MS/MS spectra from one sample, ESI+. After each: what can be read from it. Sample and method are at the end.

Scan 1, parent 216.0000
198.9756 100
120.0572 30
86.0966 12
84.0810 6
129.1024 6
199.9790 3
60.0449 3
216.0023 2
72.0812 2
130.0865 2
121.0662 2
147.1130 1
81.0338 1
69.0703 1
Composition C8H11BrNO+; not identified further. (p = 1.00). It comes off at 0.7 min.

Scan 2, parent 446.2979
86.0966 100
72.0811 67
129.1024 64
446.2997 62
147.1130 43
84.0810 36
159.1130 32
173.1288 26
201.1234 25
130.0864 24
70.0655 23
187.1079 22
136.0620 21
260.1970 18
Likely formula C20H39N5O6 ([M+H]+, ion C20H40N5O6+). Likely class: Polypeptides. (p = 0.91). It comes off at 0.6 min.

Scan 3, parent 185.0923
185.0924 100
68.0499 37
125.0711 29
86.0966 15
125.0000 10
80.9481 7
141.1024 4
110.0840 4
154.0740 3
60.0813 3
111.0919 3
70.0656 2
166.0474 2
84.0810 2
Composition C8H13N2O3+; not identified further. (p = 0.99). It comes off at 0.3 min.
Chance of each structure for C8H12N2O3 [M+H]+: COC(C(=O)[O-])c1cn(C)c[n+]1C, p=27% | something else, p=73%

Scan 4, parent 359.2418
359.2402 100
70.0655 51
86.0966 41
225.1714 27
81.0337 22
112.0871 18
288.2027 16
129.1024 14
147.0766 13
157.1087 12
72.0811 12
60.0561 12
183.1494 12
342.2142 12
Likely formula C15H30N6O4 ([M+H]+, ion C15H31N6O4+). Likely class: Polypeptides. (p = 0.96). It comes off at 0.4 min.
Chance of each structure for C15H30N6O4 [M+H]+: Arg-Leu-Ala, CC(C)CC(NC(=O)C(N)CCCN=C(N)N)C(=O)NC(C)C(=O)O, p=16% | Arg-Ile-Ala, CCC(C)C(NC(=O)C(N)CCCN=C(N)N)C(=O)NC(C)C(=O)O, p=9% | something else, p=75%

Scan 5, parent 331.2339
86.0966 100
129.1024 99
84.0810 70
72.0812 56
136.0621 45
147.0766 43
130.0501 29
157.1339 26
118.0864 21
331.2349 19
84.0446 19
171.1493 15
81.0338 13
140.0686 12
Likely formula C15H30N4O4 ([M+H]+, ion C15H31N4O4+). (p = 0.97). It comes off at 0.4 min.

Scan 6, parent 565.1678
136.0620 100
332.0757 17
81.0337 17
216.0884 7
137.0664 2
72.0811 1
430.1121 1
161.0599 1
Likely formula C20H25N10O8P ([M+H]+, ion C20H26N10O8P+). Likely class: Purine nucleotides. (p = 0.98). It comes off at 0.5 min.
Chance of each structure for C20H25N10O8P [M+H]+: dApdA, Nc1ncnc2c1ncn2C1CC(O)C(COP(=O)(O)OC2CC(n3cnc4c(N)ncnc43)OC2CO)O1, p=26% | Nc1ncnc2c1ncn2C1CC(O)C(COP(=O)(O)OCC2OC(n3cnc4c(N)ncnc43)CC2O)O1, p=19% | something else, p=55%

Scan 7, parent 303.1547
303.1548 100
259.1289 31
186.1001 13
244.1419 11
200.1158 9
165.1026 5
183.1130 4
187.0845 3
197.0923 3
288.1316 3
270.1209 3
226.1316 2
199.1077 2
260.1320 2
Likely formula C13H22N2O6 ([M+H]+, ion C13H23N2O6+). Likely class: Carboxylic acids and derivatives. (p = 1.00). It comes off at 0.4 min.
Chance of each structure for C13H22N2O6 [M+H]+: CN=C1CC(O)(CO)CC(NC(C(=O)O)C(C)O)=C1OC, p=39% | COC1=C(NCC(C)O)CC(O)(CO)CC1=NCC(=O)O, p=14% | Palythinol, COC1=C(NC(C)CO)CC(O)(CO)CC1=NCC(=O)O, p=10% | something else, p=37%

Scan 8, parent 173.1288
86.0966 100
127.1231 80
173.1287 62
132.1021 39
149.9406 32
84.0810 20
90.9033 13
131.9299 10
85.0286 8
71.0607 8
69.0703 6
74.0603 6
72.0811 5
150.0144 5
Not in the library, but it fragments like Gly-Ile (CCC(C)C(NC(=O)CN)C(=O)O) offset by -15.9949 = -O. So [M+H]+ of C8H16N2O2. The scaffold is a hypothesis. Co-elutes with scan 2, which gives this ion as a fragment: possibly formed in the source. It comes off at 0.6 min.

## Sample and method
Source given for the study: environmental samples
Acquired on: Q Exactive
Preparation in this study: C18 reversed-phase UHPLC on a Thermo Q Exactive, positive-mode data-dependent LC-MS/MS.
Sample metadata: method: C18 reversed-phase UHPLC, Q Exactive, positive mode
Project: EMP 500 Metabolomics
Tags: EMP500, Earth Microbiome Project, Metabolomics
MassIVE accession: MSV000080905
